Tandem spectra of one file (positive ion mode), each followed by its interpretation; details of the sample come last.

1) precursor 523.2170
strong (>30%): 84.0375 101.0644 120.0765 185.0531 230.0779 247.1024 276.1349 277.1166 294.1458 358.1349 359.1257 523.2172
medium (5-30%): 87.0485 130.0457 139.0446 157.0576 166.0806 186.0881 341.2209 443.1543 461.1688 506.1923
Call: C22H31N6O9+; most likely C22H30N6O9 as [M+H]+. No structure assigned. Retention 75 s.
Ranked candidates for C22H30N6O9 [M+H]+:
- NC(=O)CCC(NC(=O)C(CC(=O)O)NC(=O)C(N)CC(N)=O)C(=O)NC(Cc1ccccc1)C(=O)O (in silico), p=0.09
- NC(=O)CCC(NC(=O)C(CC(N)=O)NC(=O)C(N)CC(=O)O)C(=O)NC(Cc1ccccc1)C(=O)O (in silico), p=0.05
- not listed, p=0.86
Peak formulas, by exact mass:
- 120.0765 C3H10N3O2+
- 247.1024 C8H15N4O5+
- 277.1166 C14H17N2O4+
- 358.1349 C13H20N5O7+
- 359.1257 C19H15N6O2+
- 461.1688 C21H25N4O8+
- 523.2172 C22H31N6O9+ (precursor)

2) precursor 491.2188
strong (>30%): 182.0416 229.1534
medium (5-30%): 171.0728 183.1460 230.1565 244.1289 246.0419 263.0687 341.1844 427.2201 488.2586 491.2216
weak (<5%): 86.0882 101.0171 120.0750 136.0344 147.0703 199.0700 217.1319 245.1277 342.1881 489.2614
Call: C20H35N4O8S+; most likely C20H34N4O8S as [M+H]+. No structure assigned. Class: Polypeptides. Retention 79 s.
Peak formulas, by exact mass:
- 101.0171 C3H5N2S+
- 229.1534 C11H21N2O3+
- 244.1289 C10H18N3O4+
- 245.1277 C14H17N2O2+
- 246.0419 C9H12NO5S+
- 341.1844 C12H29N4O5S+

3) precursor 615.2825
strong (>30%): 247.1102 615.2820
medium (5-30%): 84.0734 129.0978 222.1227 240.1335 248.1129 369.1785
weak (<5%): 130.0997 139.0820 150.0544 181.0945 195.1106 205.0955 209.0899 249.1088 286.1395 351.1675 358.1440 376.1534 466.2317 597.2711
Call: C26H43N6O9S+; most likely C26H42N6O9S as [M+H]+. No structure assigned. Class: Polypeptides. Retention 79 s.
Ranked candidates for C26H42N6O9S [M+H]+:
- CSCCC(NC(=O)C1CCCN1C(=O)C(CCC(=O)O)NC(=O)C(CCCCN)NC(=O)C1CCC(=O)N1)C(=O)O (in silico), p=0.23
- not listed, p=0.77
Peak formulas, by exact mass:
- 150.0544 C8H8NO2+
- 205.0955 C11H13N2O2+
- 222.1227 C11H16N3O2+
- 240.1335 C11H18N3O3+
- 286.1395 C12H20N3O5+
- 597.2711 C26H41N6O8S+
- 615.2820 C26H43N6O9S+ (precursor)

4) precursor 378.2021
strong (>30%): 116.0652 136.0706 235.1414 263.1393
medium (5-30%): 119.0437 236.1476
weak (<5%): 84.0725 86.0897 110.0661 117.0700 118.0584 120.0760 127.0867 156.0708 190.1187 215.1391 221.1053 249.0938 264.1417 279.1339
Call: C19H28N3O5+; most likely C19H27N3O5 as [M+H]+. No structure assigned. Class: Carboxylic acids and derivatives. Retention 85 s.
Ranked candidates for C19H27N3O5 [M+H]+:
- Tyr-Val-Pro, CC(C)C(NC(=O)C(N)Cc1ccc(O)cc1)C(=O)N1CCCC1C(=O)O, p=0.15
- Val-Tyr-Pro, CC(C)C(N)C(=O)NC(Cc1ccc(O)cc1)C(=O)N1CCCC1C(=O)O, p=0.07
- not listed, p=0.78
Peak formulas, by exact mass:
- 119.0437 C3H7N2O3+
- 136.0706 C3H10N3O3+
- 263.1393 C14H19N2O3+

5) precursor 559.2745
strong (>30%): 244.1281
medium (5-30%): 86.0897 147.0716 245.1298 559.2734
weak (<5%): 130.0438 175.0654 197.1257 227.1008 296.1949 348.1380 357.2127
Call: C23H39N6O10+; most likely C23H38N6O10 as [M+H]+. No structure assigned. Class: Polypeptides. Retention 89 s.
Peak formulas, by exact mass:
- 244.1281 C10H18N3O4+
- 559.2734 C23H39N6O10+ (precursor)

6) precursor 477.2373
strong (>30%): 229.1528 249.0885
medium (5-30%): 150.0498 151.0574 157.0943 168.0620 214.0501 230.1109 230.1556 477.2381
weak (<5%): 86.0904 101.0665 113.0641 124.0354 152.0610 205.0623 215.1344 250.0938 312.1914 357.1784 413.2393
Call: C20H37N4O7S+; most likely C20H36N4O7S as [M+H]+. No structure assigned. Class: Polypeptides. Retention 94 s.
Ranked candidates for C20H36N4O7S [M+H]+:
- CCC(C)C(NC(=O)C1CCCN1C(=O)C(CCS(C)=O)NC(=O)C(N)C(C)O)C(=O)O (in silico), p=0.08
- CC(C)CC(NC(=O)C1CCCN1C(=O)C(CCS(C)=O)NC(=O)C(N)C(C)O)C(=O)O (in silico), p=0.03
- not listed, p=0.89
Peak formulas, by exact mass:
- 150.0498 C3H8N3O4+
- 151.0574 C9H11S+
- 168.0620 C3H10N3O5+
- 229.1528 C11H21N2O3+
- 477.2381 C20H37N4O7S+ (precursor)

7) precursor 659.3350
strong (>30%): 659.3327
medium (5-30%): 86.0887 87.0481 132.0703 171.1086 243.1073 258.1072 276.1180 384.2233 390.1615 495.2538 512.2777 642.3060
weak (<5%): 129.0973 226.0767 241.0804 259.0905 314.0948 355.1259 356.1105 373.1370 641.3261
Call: C27H47N8O11+; most likely C27H46N8O11 as [M+H]+. No structure assigned. Class: Polypeptides. Retention 94 s.
Peak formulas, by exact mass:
- 241.0804 C10H13N2O5+
- 373.1370 C14H21N4O8+
- 390.1615 C14H24N5O8+
- 641.3261 C27H45N8O10+
- 642.3060 C27H44N7O11+
- 659.3327 C27H47N8O11+ (precursor)

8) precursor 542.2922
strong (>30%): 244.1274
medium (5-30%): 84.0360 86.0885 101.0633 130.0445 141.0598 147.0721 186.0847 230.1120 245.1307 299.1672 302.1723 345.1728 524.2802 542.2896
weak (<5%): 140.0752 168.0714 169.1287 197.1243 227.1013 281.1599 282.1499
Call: C23H40N7O8+; most likely C23H39N7O8 as [M+H]+. No structure assigned. Class: Polypeptides. Retention 95 s.
Peak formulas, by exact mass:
- 197.1243 C5H17N4O4+
- 227.1013 C10H15N2O4+
- 230.1120 C9H16N3O4+
- 244.1274 C10H18N3O4+
- 345.1728 C9H25N6O8+
- 524.2802 C23H38N7O7+
- 542.2896 C23H40N7O8+ (precursor)

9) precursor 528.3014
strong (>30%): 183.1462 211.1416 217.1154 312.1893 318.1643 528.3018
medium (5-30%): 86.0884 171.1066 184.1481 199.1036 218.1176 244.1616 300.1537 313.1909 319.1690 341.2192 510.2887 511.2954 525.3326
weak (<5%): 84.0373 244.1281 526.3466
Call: C24H42N5O8+; most likely C24H41N5O8 as [M+H]+. No structure assigned. Class: Polypeptides. Retention 95 s.
Ranked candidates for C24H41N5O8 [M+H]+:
- CCC(C)C(NC(=O)C1CCCN1)C(=O)NC(C(=O)N1CCCC1C(=O)NC(C(=O)O)C(C)O)C(C)O (in silico), p=0.08
- CC(C)CC(NC(=O)C1CCCN1)C(=O)NC(C(=O)N1CCCC1C(=O)NC(C(=O)O)C(C)O)C(C)O (in silico), p=0.05
- not listed, p=0.87
Peak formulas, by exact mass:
- 199.1036 C4H15N4O5+
- 211.1416 C9H17N5O+•
- 244.1281 C10H18N3O4+
- 300.1537 C13H22N3O5+
- 318.1643 C13H24N3O6+
- 510.2887 C24H40N5O7+
- 528.3018 C24H42N5O8+ (precursor)

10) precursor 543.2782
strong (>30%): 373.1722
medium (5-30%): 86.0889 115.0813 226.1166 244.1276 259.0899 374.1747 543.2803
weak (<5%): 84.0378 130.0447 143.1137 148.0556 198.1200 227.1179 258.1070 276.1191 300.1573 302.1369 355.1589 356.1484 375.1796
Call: C23H39N6O9+; most likely C23H38N6O9 as [M+H]+. No structure assigned. Retention 110 s.
Ranked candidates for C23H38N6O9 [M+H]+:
- CCC(C)C(NC(=O)CN)C(=O)N1CCCC1C(=O)NC(CCC(N)=O)C(=O)NC(CCC(=O)O)C(=O)O (in silico), p=0.12
- CC(C)CC(NC(=O)CN)C(=O)N1CCCC1C(=O)NC(CCC(N)=O)C(=O)NC(CCC(=O)O)C(=O)O (in silico), p=0.09
- not listed, p=0.79
Peak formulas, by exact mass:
- 244.1276 C10H18N3O4+
- 258.1070 C10H16N3O5+
- 356.1484 C20H22NO5+
- 543.2803 C23H39N6O9+ (precursor)

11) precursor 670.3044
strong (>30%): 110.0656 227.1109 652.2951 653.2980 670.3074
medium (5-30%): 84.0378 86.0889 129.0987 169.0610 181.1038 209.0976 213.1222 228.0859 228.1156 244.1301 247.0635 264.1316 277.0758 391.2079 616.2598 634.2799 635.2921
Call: Ion C34H42F2N5O7+; neutral C34H41F2N5O7, RDBE 16; structure open. Retention 111 s.
Peak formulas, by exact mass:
- 181.1038 C8H15F2O2+
- 213.1222 C10H17N2O3+
- 616.2598 C30H36F2N5O7+
- 634.2799 C34H38F2N5O5+
- 652.2951 C34H40F2N5O6+
- 670.3074 C34H42F2N5O7+ (precursor)

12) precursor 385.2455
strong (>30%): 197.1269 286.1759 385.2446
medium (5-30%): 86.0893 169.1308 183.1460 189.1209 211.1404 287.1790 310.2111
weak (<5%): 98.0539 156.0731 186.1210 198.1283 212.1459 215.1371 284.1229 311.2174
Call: C18H33N4O5+; most likely C18H32N4O5 as [M+H]+. No structure assigned. Retention 119 s.
Ranked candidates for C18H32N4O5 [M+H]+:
- CC(C)CC(NC(=O)C1CCCN1C(=O)C(N)C(C)C)C(=O)NCC(=O)O (in silico), p=0.07
- CCC(C)C(NC(=O)C1CCCN1C(=O)C(N)C(C)C)C(=O)NCC(=O)O (in silico), p=0.04
- not listed, p=0.89
Peak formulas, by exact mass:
- 197.1269 C10H17N2O2+
- 211.1404 C6H19N4O4+
- 286.1759 C13H24N3O4+
- 310.2111 C16H28N3O3+

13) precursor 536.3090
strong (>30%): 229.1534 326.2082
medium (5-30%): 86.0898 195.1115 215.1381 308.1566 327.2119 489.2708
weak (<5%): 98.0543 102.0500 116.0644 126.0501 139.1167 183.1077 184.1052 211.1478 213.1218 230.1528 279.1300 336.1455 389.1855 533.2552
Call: C26H42N5O7+; most likely C26H41N5O7 as [M+H]+. No structure assigned. Class: Polypeptides. Retention 171 s.
Ranked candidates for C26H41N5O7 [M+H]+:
- CCC(C)C(NC(=O)C1CCCN1C(=O)C1CCCN1C(=O)C(NC(=O)C1CCC(=O)N1)C(C)C)C(=O)O (in silico), p=0.10
- CC(C)CC(NC(=O)C1CCCN1C(=O)C1CCCN1C(=O)C(NC(=O)C1CCC(=O)N1)C(C)C)C(=O)O (in silico), p=0.06
- not listed, p=0.84
Peak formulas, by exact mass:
- 183.1077 C4H15N4O4+
- 195.1115 C10H15N2O2+
- 215.1381 C10H19N2O3+
- 229.1534 C11H21N2O3+
- 308.1566 C10H22N5O6+
- 489.2708 C25H37N4O6+

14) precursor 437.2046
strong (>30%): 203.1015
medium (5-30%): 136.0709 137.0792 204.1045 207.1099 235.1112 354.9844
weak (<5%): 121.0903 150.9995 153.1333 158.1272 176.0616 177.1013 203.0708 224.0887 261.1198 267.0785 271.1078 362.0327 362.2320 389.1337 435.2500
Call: C20H29N4O7+; most likely C20H28N4O7 as [M+H]+. No structure assigned. Retention 591 s.
Ranked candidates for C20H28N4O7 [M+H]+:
- CC(N)C(=O)NC(Cc1ccc(O)cc1)C(=O)N1CCCC1C(=O)NC(CO)C(=O)O (in silico), p=0.21
- not listed, p=0.79
Peak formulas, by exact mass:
- 136.0709 C3H10N3O3+
- 158.1272 C7H16N3O+
- 203.1015 C8H15N2O4+
- 235.1112 C17H15O+
- 271.1078 C15H15N2O3+

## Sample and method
Study organism: Homo sapiens
Instrument: maXis
Study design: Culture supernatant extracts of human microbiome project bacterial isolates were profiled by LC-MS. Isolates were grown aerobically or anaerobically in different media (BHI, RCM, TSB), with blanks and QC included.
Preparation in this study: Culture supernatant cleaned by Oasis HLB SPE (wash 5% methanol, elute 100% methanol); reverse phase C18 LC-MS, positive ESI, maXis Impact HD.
Medium: tryptic soy broth
Method: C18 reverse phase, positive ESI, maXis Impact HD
Material: culture supernatant
Extract: SPE, 100% methanol elution
Setting: aerobic
Strain: Staphylococcus epidermidis M23864:W2
Study: HMP cultures full set
